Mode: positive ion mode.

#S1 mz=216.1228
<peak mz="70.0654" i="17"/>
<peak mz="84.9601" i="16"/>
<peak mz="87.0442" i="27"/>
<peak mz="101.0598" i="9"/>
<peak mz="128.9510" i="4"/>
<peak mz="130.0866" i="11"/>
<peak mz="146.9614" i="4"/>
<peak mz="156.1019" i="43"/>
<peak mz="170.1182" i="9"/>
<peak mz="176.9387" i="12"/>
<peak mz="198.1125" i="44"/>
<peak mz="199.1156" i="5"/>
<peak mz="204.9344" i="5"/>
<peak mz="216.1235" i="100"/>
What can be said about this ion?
Likely formula C10H17NO4 ([M+H]+, ion C10H18NO4+). Estimated probability 0.93. It comes off at 0.3 min.
Fragment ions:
m/z 70.0654 C4H8N+
m/z 87.0442 C4H7O2+
m/z 101.0598 C5H9O2+
m/z 130.0866 C6H12NO2+ loss of C4H6O2
m/z 156.1019 C8H14NO2+ loss of C2H4O2
m/z 170.1182 C9H16NO2+ loss of CH2O2
m/z 198.1125 C10H16NO3+ loss of H2O
m/z 216.1235 precursor

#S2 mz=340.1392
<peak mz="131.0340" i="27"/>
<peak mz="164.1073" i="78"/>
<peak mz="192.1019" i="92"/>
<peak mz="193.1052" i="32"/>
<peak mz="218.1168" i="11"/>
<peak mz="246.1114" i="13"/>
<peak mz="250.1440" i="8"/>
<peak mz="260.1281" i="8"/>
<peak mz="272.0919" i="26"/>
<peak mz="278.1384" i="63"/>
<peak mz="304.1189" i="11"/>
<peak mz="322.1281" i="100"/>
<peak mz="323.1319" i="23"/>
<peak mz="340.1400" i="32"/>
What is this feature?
Ion formula probably C16H22NO7+. Estimated probability 0.65. It comes off at 0.4 min.
Fragment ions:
m/z 131.0340 C5H7O4+
m/z 164.1073 C10H14NO+
m/z 192.1019 C11H14NO2+
m/z 218.1168 C13H16NO2+
m/z 246.1114 C14H16NO3+ loss of C2H6O4
m/z 250.1440 C14H20NO3+ loss of C2H2O4
m/z 260.1281 C15H18NO3+ loss of CH4O4
m/z 272.0919 C15H14NO4+ loss of CH8O3
m/z 278.1384 C15H20NO4+ loss of CH2O3
m/z 304.1189 C16H18NO5+ loss of 2 H2O
m/z 322.1281 C16H20NO6+ loss of H2O
m/z 340.1400 precursor

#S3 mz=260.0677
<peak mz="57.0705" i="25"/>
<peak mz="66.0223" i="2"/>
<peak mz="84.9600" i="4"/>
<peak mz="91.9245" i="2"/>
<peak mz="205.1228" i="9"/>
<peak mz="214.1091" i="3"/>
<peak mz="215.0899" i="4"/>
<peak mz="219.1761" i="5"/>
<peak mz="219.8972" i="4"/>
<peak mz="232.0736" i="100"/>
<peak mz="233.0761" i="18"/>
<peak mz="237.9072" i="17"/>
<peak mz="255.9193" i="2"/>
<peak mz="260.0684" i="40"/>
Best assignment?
Ion formula C12H15KNO3+; adduct and structure open. This ion alone may not settle the call. Estimated probability 0.92. It comes off at 0.5 min.
Fragment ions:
m/z 57.0705 C4H9+
m/z 232.0736 C11H15KNO2+ loss of CO
m/z 260.0684 precursor

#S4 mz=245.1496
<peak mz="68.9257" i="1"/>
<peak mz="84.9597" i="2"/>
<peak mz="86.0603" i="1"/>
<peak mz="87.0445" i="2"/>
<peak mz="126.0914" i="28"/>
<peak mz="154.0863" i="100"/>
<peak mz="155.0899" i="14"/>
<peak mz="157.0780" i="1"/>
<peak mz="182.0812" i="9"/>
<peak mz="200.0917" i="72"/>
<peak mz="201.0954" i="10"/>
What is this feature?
Ion formula C11H21N2O4+; adduct and structure open. Estimated probability 0.99. It comes off at 0.6 min.
Fragment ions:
m/z 126.0914 C7H12NO+
m/z 154.0863 C8H12NO2+ loss of C3H9NO2
m/z 182.0812 C9H12NO3+ loss of C2H9NO
m/z 200.0917 C9H14NO4+ loss of C2H7N

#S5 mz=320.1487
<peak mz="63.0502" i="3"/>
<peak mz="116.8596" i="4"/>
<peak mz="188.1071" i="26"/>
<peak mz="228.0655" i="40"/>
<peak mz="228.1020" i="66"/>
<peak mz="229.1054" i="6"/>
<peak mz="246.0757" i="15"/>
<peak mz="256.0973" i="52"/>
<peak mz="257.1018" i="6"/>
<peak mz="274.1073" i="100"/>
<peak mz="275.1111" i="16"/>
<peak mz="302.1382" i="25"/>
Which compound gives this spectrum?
Likely formula C17H21NO5 ([M+H]+, ion C17H22NO5+). Estimated probability 0.89. It comes off at 0.7 min.
Fragment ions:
m/z 188.1071 C12H14NO+
m/z 228.1020 C14H14NO2+ loss of C3H8O3
m/z 246.0757 C13H12NO4+ loss of C4H10O
m/z 256.0973 C15H14NO3+ loss of C2H8O2
m/z 274.1073 C15H16NO4+ loss of C2H6O
m/z 302.1382 C17H20NO4+ loss of H2O

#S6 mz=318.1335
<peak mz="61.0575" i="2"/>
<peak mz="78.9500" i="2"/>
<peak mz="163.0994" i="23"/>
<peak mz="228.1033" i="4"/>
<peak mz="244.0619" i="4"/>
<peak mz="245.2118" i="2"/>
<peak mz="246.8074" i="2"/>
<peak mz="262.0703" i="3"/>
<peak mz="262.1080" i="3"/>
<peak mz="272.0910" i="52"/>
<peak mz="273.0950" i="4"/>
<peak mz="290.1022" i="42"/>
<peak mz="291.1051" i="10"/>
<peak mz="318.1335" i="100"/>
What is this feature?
Likely formula C17H19NO5 ([M+H]+, ion C17H20NO5+). Estimated probability 0.86. It comes off at 0.8 min.
Fragment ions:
m/z 163.0994 C10H13NO+•
m/z 228.1033 C14H14NO2+ loss of C3H6O3
m/z 244.0619 C13H10NO4+ loss of C4H10O
m/z 262.0703 C13H12NO5+ loss of C4H8
m/z 262.1080 C14H16NO4+ loss of C3H4O
m/z 272.0910 C15H14NO4+ loss of C2H6O
m/z 290.1022 C15H16NO5+ loss of C2H4
m/z 318.1335 precursor

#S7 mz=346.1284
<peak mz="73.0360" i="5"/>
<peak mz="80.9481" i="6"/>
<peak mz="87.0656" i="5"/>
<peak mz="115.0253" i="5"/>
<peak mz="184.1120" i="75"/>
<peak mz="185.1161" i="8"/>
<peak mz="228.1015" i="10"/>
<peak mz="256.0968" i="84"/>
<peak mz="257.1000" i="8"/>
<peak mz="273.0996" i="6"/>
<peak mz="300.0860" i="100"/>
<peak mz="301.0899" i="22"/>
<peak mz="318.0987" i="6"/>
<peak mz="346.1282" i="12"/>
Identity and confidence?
Ion formula probably C18H20NO6+. Estimated probability 0.85. It comes off at 0.9 min.
Fragment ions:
m/z 184.1120 C13H14N+
m/z 228.1015 C14H14NO2+
m/z 256.0968 C15H14NO3+ loss of C3H6O3
m/z 300.0860 C16H14NO5+ loss of C2H6O
m/z 318.0987 C16H16NO6+ loss of C2H4
m/z 346.1282 precursor

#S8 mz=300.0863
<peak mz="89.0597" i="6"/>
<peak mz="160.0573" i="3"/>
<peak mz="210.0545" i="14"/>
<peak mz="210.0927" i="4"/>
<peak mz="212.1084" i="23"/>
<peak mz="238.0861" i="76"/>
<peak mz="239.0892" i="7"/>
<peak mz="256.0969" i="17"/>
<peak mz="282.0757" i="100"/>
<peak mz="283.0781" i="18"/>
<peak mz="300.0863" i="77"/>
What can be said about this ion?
Ion formula C16H14NO5+; adduct and structure open. Estimated probability 0.96. Possibly an in-source product of S7. It comes off at 0.9 min.
Fragment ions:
m/z 210.0545 C13H8NO2+ loss of C3H6O3
m/z 210.0927 C14H12NO+ loss of C2H2O4
m/z 212.1084 C14H14NO+ loss of C2O4
m/z 238.0861 C15H12NO2+ loss of CH2O3
m/z 256.0969 C15H14NO3+ loss of CO2
m/z 282.0757 C16H12NO4+ loss of H2O
m/z 300.0863 precursor

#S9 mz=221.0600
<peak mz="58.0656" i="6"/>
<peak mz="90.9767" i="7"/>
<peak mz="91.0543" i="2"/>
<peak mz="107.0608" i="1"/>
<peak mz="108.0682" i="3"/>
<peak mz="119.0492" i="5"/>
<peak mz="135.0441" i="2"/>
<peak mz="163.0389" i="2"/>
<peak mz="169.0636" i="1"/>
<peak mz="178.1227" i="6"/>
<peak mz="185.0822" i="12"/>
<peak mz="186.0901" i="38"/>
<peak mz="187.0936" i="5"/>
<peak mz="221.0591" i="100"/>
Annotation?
Likely formula C10H9ClN4 ([M+H]+, ion C10H10ClN4+). Estimated probability 0.92. It comes off at 0.9 min.
Chance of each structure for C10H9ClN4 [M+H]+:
4-N-(5-chloropyrimidin-2-yl)benzene-1,4-diamine, Nc1ccc(Nc2ncc(Cl)cn2)cc1: 0.27
Nc1ccc(Nc2nccc(Cl)n2)cc1 (in silico): 0.12
4-N-(6-chloropyridazin-3-yl)benzene-1,4-diamine, Nc1ccc(Nc2ccc(Cl)nn2)cc1: 0.03
other: 0.58
Fragment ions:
m/z 91.0543 C7H7+
m/z 185.0822 C10H9N4+ loss of HCl
m/z 186.0901 C10H10N4+•
m/z 221.0591 precursor

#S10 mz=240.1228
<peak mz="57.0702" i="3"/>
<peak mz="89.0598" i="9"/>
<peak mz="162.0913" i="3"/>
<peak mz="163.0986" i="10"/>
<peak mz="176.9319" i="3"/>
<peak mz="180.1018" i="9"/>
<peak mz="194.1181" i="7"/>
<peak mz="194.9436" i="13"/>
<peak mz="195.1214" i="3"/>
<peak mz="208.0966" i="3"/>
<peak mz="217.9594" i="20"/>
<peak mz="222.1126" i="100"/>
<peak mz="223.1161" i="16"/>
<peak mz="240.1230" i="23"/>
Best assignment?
Likely formula C12H17NO4 ([M+H]+, ion C12H18NO4+). Estimated probability 0.95. It comes off at 1.4 min.
Fragment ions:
m/z 89.0598 C4H9O2+
m/z 163.0986 C10H13NO+•
m/z 180.1018 C10H14NO2+ loss of C2H4O2
m/z 194.1181 C11H16NO2+ loss of CH2O2
m/z 222.1126 C12H16NO3+ loss of H2O
m/z 240.1230 precursor

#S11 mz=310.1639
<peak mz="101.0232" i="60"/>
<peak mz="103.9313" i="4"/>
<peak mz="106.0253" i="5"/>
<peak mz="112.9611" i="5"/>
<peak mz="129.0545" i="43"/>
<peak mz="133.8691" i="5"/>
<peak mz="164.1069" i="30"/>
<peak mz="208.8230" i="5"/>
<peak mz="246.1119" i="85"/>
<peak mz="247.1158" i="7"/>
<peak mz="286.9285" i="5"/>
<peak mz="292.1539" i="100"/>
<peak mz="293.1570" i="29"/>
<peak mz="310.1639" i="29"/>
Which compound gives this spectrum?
Ion formula C16H24NO5+; adduct and structure open. Estimated probability 0.99. It comes off at 1.4 min.
Fragment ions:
m/z 101.0232 C4H5O3+
m/z 129.0545 C6H9O3+
m/z 164.1069 C10H14NO+
m/z 246.1119 C14H16NO3+ loss of C2H8O2
m/z 292.1539 C16H22NO4+ loss of H2O
m/z 310.1639 precursor

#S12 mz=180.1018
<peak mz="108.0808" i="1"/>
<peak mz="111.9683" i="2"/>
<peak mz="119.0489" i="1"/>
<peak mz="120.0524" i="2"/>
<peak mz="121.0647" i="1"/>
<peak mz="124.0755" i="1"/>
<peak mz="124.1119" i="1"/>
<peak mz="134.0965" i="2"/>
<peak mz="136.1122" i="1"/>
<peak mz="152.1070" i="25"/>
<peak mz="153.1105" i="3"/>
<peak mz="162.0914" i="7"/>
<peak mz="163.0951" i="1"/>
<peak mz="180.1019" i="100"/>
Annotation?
Ion formula C10H14NO2+; adduct and structure open. Estimated probability 1.00. It comes off at 1.8 min.
Fragment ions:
m/z 108.0808 C7H10N+ loss of C3H4O2
m/z 124.0755 C7H10NO+ loss of C3H4O
m/z 134.0965 C9H12N+ loss of CH2O2
m/z 136.1122 C9H14N+ loss of CO2
m/z 152.1070 C9H14NO+ loss of CO
m/z 162.0914 C10H12NO+ loss of H2O
m/z 180.1019 precursor

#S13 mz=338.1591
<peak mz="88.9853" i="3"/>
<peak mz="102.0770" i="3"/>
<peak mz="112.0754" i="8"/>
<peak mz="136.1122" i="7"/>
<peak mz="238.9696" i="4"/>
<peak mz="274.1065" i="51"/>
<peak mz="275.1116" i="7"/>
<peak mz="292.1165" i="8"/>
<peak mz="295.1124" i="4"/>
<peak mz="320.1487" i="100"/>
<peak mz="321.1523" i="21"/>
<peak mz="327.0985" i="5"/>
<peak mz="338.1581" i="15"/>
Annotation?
Likely formula C17H23NO6 ([M+H]+, ion C17H24NO6+). Estimated probability 0.77. It comes off at 1.9 min.
Fragment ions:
m/z 112.0754 C6H10NO+
m/z 136.1122 C9H14N+
m/z 274.1065 C15H16NO4+ loss of C2H8O2
m/z 292.1165 C15H18NO5+ loss of C2H6O
m/z 320.1487 C17H22NO5+ loss of H2O
m/z 338.1581 precursor

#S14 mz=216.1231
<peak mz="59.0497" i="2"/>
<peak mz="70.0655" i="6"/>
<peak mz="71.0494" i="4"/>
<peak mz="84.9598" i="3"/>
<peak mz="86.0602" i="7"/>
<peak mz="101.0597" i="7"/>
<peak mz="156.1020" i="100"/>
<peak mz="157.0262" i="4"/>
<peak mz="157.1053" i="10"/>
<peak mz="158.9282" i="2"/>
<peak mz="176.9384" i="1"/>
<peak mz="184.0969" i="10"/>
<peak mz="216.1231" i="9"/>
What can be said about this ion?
Likely formula C10H17NO4 ([M+H]+, ion C10H18NO4+). Estimated probability 0.94. It comes off at 1.9 min.
Fragment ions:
m/z 70.0655 C4H8N+
m/z 71.0494 C4H7O+
m/z 86.0602 C4H8NO+
m/z 101.0597 C5H9O2+
m/z 156.1020 C8H14NO2+ loss of C2H4O2
m/z 184.0969 C9H14NO3+ loss of CH4O
m/z 216.1231 precursor

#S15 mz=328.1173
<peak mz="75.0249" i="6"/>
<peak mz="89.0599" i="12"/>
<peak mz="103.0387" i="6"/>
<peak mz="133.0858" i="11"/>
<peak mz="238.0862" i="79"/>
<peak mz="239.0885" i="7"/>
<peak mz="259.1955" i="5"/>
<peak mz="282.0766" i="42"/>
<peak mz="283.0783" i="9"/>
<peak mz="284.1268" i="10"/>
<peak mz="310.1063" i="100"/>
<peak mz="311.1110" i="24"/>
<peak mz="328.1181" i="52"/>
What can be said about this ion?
Likely formula C18H17NO5 ([M+H]+, ion C18H18NO5+). Estimated probability 0.96. It comes off at 2.0 min.
Fragment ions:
m/z 103.0387 C4H7O3+
m/z 238.0862 C15H12NO2+ loss of C3H6O3
m/z 282.0766 C16H12NO4+ loss of C2H6O
m/z 284.1268 C17H18NO3+ loss of CO2
m/z 310.1063 C18H16NO4+ loss of H2O
m/z 328.1181 precursor

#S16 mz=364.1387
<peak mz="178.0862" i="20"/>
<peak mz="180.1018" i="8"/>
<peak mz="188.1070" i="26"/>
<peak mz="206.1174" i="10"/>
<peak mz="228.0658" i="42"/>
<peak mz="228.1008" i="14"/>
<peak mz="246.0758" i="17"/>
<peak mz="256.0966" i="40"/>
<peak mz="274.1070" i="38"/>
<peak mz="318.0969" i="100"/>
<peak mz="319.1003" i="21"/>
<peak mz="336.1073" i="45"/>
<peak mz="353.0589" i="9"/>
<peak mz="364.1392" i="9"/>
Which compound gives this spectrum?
Likely formula C18H21NO7 ([M+H]+, ion C18H22NO7+). Estimated probability 0.94. It comes off at 2.1 min.
Fragment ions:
m/z 178.0862 C10H12NO2+
m/z 180.1018 C10H14NO2+
m/z 188.1070 C12H14NO+
m/z 206.1174 C12H16NO2+
m/z 228.0658 C13H10NO3+
m/z 228.1008 C14H14NO2+
m/z 246.0758 C13H12NO4+
m/z 256.0966 C15H14NO3+
m/z 274.1070 C15H16NO4+ loss of C3H6O3
m/z 318.0969 C16H16NO6+ loss of C2H6O
m/z 336.1073 C16H18NO7+ loss of C2H4
m/z 364.1392 precursor

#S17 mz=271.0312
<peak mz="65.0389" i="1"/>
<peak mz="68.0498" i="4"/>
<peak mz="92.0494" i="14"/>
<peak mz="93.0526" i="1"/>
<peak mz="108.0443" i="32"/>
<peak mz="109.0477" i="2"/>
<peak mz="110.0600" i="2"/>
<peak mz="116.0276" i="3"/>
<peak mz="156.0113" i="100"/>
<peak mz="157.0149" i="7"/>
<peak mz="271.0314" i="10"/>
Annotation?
Neutral formula C9H10N4O2S2 ([M+H]+); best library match sulfamethizole, SMILES Cc1nnc(NS(=O)(=O)c2ccc(N)cc2)s1. Class: Benzenoids / Benzene and substituted derivatives. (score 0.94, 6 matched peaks). It comes off at 2.1 min.
Fragment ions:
m/z 92.0494 C6H6N+
m/z 108.0443 C6H6NO+
m/z 116.0276 C3H6N3S+
m/z 156.0113 C6H6NO2S+
m/z 271.0314 precursor

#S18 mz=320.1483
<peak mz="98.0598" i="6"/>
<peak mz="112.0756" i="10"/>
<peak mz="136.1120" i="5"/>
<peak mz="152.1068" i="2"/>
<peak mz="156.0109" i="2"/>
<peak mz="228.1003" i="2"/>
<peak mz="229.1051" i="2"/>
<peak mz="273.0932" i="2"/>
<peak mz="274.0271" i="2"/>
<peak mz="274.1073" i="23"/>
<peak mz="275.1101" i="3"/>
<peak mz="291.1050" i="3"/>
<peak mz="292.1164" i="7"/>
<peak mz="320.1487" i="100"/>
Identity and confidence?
Likely formula C17H21NO5 ([M+H]+, ion C17H22NO5+). Estimated probability 0.91. It comes off at 2.2 min.
Fragment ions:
m/z 98.0598 C5H8NO+
m/z 112.0756 C6H10NO+
m/z 136.1120 C9H14N+
m/z 152.1068 C9H14NO+
m/z 274.1073 C15H16NO4+ loss of C2H6O
m/z 292.1164 C15H18NO5+ loss of C2H4
m/z 320.1487 precursor

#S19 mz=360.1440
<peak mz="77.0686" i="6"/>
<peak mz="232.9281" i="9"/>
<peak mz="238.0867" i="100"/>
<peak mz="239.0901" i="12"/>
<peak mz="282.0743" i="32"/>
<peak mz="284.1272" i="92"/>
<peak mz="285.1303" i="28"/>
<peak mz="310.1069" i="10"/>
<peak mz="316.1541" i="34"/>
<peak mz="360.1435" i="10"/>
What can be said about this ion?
Likely formula C19H21NO6 ([M+H]+, ion C19H22NO6+). Estimated probability 0.97. It comes off at 2.2 min.
Fragment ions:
m/z 238.0867 C15H12NO2+
m/z 282.0743 C16H12NO4+ loss of C3H10O2
m/z 284.1272 C17H18NO3+ loss of C2H4O3
m/z 310.1069 C18H16NO4+ loss of CH6O2
m/z 316.1541 C18H22NO4+ loss of CO2
m/z 360.1435 precursor

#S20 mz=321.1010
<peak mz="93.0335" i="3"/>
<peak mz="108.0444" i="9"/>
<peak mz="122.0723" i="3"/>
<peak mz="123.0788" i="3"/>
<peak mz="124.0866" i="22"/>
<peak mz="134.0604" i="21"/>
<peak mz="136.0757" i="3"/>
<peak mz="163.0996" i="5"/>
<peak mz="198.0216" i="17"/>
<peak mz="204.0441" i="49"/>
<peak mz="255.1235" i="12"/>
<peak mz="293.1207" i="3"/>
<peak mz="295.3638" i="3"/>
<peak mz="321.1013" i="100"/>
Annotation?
Level 3: C14H16N4O3S | [M+H]+ | N4-Acetylsulfamethazine or isomer | CC(O)=Nc1ccc(S(=O)(=O)Nc2nc(C)cc(C)n2)cc1. Class: Benzenoids / Benzene and substituted derivatives. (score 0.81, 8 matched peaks). It comes off at 2.3 min.
Fragment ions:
m/z 122.0723 C6H8N3+
m/z 124.0866 C6H10N3+
m/z 134.0604 C8H8NO+
m/z 136.0757 C8H10NO+
m/z 198.0216 C8H8NO3S+
m/z 204.0441 C6H10N3O3S+
m/z 255.1235 C14H15N4O+ loss of H2O2S
m/z 321.1013 precursor

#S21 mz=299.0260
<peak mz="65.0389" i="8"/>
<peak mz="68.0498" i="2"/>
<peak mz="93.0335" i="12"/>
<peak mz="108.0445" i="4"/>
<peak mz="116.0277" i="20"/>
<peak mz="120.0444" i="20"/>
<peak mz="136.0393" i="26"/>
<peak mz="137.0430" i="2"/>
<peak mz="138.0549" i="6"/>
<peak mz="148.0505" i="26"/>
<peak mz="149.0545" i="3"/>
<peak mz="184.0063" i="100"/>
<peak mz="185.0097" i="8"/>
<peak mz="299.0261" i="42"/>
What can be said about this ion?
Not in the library, but it fragments like sulfamethizole (Cc1nnc(NS(=O)(=O)c2ccc(N)cc2)s1) offset by +27.9949 = +CO. Formula C10H10N4O3S2, [M+H]+. The formula is firmer than the structure. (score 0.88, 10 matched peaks). It comes off at 2.3 min.
Fragment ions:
m/z 65.0389 C5H5+
m/z 68.0498 C4H6N+
m/z 93.0335 C6H5O+
m/z 108.0445 C6H6NO+
m/z 116.0277 C3H6N3S+
m/z 120.0444 C7H6NO+
m/z 136.0393 C7H6NO2+
m/z 138.0549 C7H8NO2+
m/z 148.0505 C7H6N3O+
m/z 184.0063 C7H6NO3S+
m/z 299.0261 precursor

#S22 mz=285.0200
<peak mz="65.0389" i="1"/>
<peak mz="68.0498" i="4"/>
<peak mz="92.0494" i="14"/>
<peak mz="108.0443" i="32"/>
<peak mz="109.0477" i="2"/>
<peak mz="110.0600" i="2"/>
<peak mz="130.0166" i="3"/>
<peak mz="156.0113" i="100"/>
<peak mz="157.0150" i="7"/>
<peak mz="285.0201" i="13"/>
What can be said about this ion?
Putatively Sulfachloropyridazine (C10H9ClN4O2S, [M+H]+): Clc1ccc(NS(=O)(=O)c2ccc(N)cc2)nn1 Ambiguous: Sulfaclozine (Nc1ccc(S(=O)(=O)Nc2cncc(Cl)n2)cc1) fits too. (Benzenoids / Benzene and substituted derivatives). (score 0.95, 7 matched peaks). It comes off at 2.4 min.
Fragment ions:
m/z 65.0389 C5H5+
m/z 68.0498 C4H6N+
m/z 92.0494 C6H6N+
m/z 108.0443 C6H6NO+
m/z 110.0600 C6H8NO+
m/z 130.0166 C4H5ClN3+
m/z 156.0113 C6H6NO2S+
m/z 285.0201 precursor

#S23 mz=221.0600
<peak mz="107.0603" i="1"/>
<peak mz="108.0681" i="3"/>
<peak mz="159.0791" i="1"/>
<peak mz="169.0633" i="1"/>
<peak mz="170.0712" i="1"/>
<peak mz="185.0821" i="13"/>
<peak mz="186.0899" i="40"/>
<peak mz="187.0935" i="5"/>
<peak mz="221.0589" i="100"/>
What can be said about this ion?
Likely formula C10H9ClN4 ([M+H]+, ion C10H10ClN4+). Estimated probability 0.98. It comes off at 2.4 min.
Chance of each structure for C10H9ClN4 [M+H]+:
4-N-(6-chloropyridazin-3-yl)benzene-1,4-diamine, Nc1ccc(Nc2ccc(Cl)nn2)cc1: 0.29
4-N-(5-chloropyrimidin-2-yl)benzene-1,4-diamine, Nc1ccc(Nc2ncc(Cl)cn2)cc1: 0.04
Nc1ccc(Nc2nccc(Cl)n2)cc1 (in silico): 0.03
other: 0.64
Fragment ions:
m/z 185.0821 C10H9N4+ loss of HCl
m/z 186.0899 C10H10N4+•
m/z 221.0589 precursor

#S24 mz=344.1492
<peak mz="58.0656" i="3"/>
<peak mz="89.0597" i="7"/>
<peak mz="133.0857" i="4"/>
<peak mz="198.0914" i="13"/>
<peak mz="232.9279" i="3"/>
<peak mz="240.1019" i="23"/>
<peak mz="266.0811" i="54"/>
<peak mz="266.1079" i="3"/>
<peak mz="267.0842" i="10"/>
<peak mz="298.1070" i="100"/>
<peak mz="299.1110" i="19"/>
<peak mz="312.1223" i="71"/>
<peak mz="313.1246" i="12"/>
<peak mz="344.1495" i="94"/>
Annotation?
Likely formula C19H21NO5 ([M+H]+, ion C19H22NO5+). Estimated probability 0.92. It comes off at 2.6 min.
Fragment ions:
m/z 198.0914 C13H12NO+
m/z 240.1019 C15H14NO2+
m/z 266.0811 C16H12NO3+ loss of C3H10O2
m/z 298.1070 C17H16NO4+ loss of C2H6O
m/z 312.1223 C18H18NO4+ loss of CH4O
m/z 344.1495 precursor

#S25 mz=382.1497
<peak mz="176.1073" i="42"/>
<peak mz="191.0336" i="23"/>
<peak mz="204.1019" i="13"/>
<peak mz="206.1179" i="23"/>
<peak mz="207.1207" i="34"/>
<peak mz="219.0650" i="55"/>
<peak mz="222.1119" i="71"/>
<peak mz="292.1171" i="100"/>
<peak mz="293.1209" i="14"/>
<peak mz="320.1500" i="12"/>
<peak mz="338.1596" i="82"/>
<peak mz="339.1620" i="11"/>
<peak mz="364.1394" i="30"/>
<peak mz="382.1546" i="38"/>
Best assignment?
Likely formula C18H23NO8 ([M+H]+, ion C18H24NO8+). Estimated probability 0.83. It comes off at 2.6 min.
Fragment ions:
m/z 176.1073 C11H14NO+
m/z 191.0336 C10H7O4+
m/z 204.1019 C12H14NO2+
m/z 206.1179 C12H16NO2+
m/z 219.0650 C12H11O4+
m/z 222.1119 C12H16NO3+
m/z 292.1171 C15H18NO5+ loss of C3H6O3
m/z 320.1500 C17H22NO5+ loss of CH2O3
m/z 338.1596 C17H24NO6+ loss of CO2
m/z 364.1394 C18H22NO7+ loss of H2O

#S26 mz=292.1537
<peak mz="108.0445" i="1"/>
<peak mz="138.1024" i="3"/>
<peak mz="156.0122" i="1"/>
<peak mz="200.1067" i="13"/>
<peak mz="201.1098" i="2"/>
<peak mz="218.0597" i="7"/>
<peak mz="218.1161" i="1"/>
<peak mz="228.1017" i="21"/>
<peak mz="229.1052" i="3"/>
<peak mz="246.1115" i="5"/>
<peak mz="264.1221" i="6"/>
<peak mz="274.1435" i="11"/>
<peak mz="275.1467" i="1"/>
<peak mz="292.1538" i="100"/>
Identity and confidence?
Likely formula C16H21NO4 ([M+H]+, ion C16H22NO4+). Estimated probability 0.95. It comes off at 2.7 min.
Fragment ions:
m/z 108.0445 C6H6NO+
m/z 200.1067 C13H14NO+ loss of C3H8O3
m/z 228.1017 C14H14NO2+ loss of C2H8O2
m/z 246.1115 C14H16NO3+ loss of C2H6O
m/z 264.1221 C14H18NO4+ loss of C2H4
m/z 274.1435 C16H20NO3+ loss of H2O
m/z 292.1538 precursor

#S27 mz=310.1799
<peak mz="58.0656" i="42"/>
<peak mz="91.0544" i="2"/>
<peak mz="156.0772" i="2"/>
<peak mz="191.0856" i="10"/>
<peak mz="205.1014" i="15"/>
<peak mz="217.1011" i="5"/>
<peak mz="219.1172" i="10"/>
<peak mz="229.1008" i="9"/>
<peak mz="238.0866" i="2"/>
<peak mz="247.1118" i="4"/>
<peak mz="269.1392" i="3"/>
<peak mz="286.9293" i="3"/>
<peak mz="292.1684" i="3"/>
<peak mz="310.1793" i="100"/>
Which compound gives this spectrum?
Ion formula C20H24NO2+; adduct and structure open. Estimated probability 1.00. It comes off at 2.8 min.
Fragment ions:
m/z 58.0656 C3H8N+
m/z 91.0544 C7H7+
m/z 191.0856 C15H11+
m/z 205.1014 C16H13+
m/z 217.1011 C17H13+ loss of C3H11NO2
m/z 219.1172 C17H15+ loss of C3H9NO2
m/z 229.1008 C18H13+ loss of C2H11NO2
m/z 238.0866 C15H12NO2+ loss of C5H12
m/z 247.1118 C18H15O+ loss of C2H9NO
m/z 292.1684 C20H22NO+ loss of H2O
m/z 310.1793 precursor

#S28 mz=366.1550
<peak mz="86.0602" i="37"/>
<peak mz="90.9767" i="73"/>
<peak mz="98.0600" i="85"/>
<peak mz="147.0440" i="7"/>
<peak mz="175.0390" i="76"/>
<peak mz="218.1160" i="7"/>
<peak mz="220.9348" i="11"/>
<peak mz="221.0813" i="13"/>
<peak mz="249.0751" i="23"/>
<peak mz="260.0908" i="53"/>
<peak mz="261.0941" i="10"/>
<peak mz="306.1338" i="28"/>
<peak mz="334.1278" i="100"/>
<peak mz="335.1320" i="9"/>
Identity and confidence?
Likely formula C18H23NO7 ([M+H]+, ion C18H24NO7+). Estimated probability 0.93. It comes off at 2.8 min.
Fragment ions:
m/z 86.0602 C4H8NO+
m/z 98.0600 C5H8NO+
m/z 147.0440 C9H7O2+
m/z 175.0390 C10H7O3+
m/z 221.0813 C12H13O4+
m/z 249.0751 C13H13O5+
m/z 260.0908 C14H14NO4+
m/z 306.1338 C16H20NO5+ loss of C2H4O2
m/z 334.1278 C17H20NO6+ loss of CH4O

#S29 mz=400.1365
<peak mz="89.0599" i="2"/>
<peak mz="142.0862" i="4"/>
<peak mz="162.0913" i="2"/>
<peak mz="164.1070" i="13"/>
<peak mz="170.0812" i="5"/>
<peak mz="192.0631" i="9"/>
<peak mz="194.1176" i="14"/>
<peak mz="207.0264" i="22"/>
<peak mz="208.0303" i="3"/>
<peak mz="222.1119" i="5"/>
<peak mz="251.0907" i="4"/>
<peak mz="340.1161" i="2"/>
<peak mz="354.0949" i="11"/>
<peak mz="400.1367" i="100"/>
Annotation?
Ion formula C19H23NNaO7+; adduct and structure open. This ion alone may not settle the call. Estimated probability 0.94. It comes off at 2.8 min.
Fragment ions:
m/z 89.0599 C4H9O2+
m/z 142.0862 C7H12NO2+
m/z 162.0913 C10H12NO+
m/z 164.1070 C10H14NO+
m/z 170.0812 C8H12NO3+
m/z 192.0631 C8H11NNaO3+
m/z 194.1176 C11H16NO2+
m/z 207.0264 C8H8NaO5+
m/z 222.1119 C12H16NO3+
m/z 340.1161 C17H19NNaO5+ loss of C2H4O2
m/z 354.0949 C17H17NNaO6+ loss of C2H6O
m/z 400.1367 precursor

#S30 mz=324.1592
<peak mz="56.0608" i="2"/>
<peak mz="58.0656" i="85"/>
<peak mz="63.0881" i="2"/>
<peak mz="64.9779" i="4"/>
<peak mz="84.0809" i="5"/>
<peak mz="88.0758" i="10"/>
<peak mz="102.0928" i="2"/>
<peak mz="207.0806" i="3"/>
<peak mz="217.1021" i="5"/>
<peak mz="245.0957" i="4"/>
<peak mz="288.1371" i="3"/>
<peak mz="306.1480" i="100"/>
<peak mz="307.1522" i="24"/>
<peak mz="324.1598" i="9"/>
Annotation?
Likely formula C20H21NO3 ([M+H]+, ion C20H22NO3+). Estimated probability 0.87. It comes off at 2.8 min.
Fragment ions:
m/z 58.0656 C3H8N+
m/z 84.0809 C5H10N+
m/z 88.0758 C4H10NO+
m/z 217.1021 C17H13+
m/z 245.0957 C18H13O+ loss of C2H9NO2
m/z 306.1480 C20H20NO2+ loss of H2O
m/z 324.1598 precursor

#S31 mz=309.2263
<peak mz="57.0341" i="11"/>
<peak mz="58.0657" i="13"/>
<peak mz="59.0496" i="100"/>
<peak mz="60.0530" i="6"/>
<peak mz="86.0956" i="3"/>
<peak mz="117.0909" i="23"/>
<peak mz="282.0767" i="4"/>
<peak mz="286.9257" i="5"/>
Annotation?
Likely formula C15H32O6 ([M+H]+, ion C15H33O6+). Likely class: Organooxygen compounds. Estimated probability 0.98. It comes off at 2.9 min.
Chance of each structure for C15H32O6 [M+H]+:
PPG (5), CC(O)COC(C)COC(C)COC(C)COC(C)CO: 0.28
CC(O)COCC(C)OC(C)COCC(C)OC(C)CO: 0.08
CC(O)COC(C)COCC(C)OCC(C)OCC(C)O: 0.04
OCCCOCCCOCCCOCCCOCCCO: 0.03
other: 0.57
Fragment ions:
m/z 57.0341 C3H5O+
m/z 59.0496 C3H7O+
m/z 117.0909 C6H13O2+

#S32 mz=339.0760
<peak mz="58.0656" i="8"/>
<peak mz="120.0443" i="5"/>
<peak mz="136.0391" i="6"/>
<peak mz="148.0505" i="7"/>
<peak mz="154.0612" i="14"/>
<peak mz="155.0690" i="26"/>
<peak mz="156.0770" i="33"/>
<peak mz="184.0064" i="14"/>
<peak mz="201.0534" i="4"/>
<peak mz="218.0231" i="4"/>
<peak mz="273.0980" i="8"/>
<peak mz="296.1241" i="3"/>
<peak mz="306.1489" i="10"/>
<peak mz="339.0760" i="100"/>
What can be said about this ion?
Likely formula C13H14N4O5S ([M+H]+, ion C13H15N4O5S+). Likely class: Benzene and substituted derivatives. Estimated probability 0.98. It comes off at 3.0 min.
Chance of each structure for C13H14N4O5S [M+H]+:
COc1cc(NS(=O)(=O)c2ccc(NC=O)cc2)nc(OC)n1: 0.49
COc1cc(OC)nc(NS(=O)(=O)c2ccc(NC=O)cc2)n1 (in silico): 0.06
other: 0.45
Fragment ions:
m/z 58.0656 C3H8N+
m/z 120.0443 C7H6NO+
m/z 136.0391 C7H6NO2+
m/z 148.0505 C7H6N3O+
m/z 154.0612 C6H8N3O2+
m/z 155.0690 C6H9N3O2+•
m/z 156.0770 C6H10N3O2+
m/z 184.0064 C7H6NO3S+
m/z 218.0231 C6H8N3O4S+
m/z 273.0980 C13H13N4O3+ loss of H2O2S
m/z 339.0760 precursor

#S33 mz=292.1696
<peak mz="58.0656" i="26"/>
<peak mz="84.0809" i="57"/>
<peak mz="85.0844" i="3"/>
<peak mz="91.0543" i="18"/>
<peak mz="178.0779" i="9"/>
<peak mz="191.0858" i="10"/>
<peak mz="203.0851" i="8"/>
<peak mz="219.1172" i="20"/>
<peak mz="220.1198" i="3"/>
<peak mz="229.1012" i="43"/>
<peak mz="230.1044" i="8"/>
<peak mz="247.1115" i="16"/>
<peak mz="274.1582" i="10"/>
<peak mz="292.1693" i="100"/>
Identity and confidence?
Likely formula C20H21NO ([M+H]+, ion C20H22NO+). Likely class: Dibenzocycloheptenes. Estimated probability 0.91. It comes off at 3.1 min.
Chance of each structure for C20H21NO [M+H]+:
CN(C)CCC=C1c2ccccc2C2OC2c2ccccc21: 0.24
CN(C)CCC=C1c2ccccc2CC(=O)c2ccccc21 (in silico): 0.14
other: 0.62
Fragment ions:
m/z 58.0656 C3H8N+
m/z 84.0809 C5H10N+
m/z 91.0543 C7H7+
m/z 178.0779 C14H10+•
m/z 191.0858 C15H11+
m/z 203.0851 C16H11+ loss of C4H11NO
m/z 219.1172 C17H15+ loss of C3H7NO
m/z 229.1012 C18H13+ loss of C2H9NO
m/z 247.1115 C18H15O+ loss of C2H7N
m/z 274.1582 C20H20N+ loss of H2O
m/z 292.1693 precursor

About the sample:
Acquired on: Q Exactive
Study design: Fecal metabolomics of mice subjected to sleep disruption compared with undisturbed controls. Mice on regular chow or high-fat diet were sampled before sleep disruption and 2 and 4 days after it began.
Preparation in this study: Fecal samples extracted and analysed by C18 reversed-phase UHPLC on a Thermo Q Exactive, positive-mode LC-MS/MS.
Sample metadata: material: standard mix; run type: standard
Title: ONR MouseStudy
Accession: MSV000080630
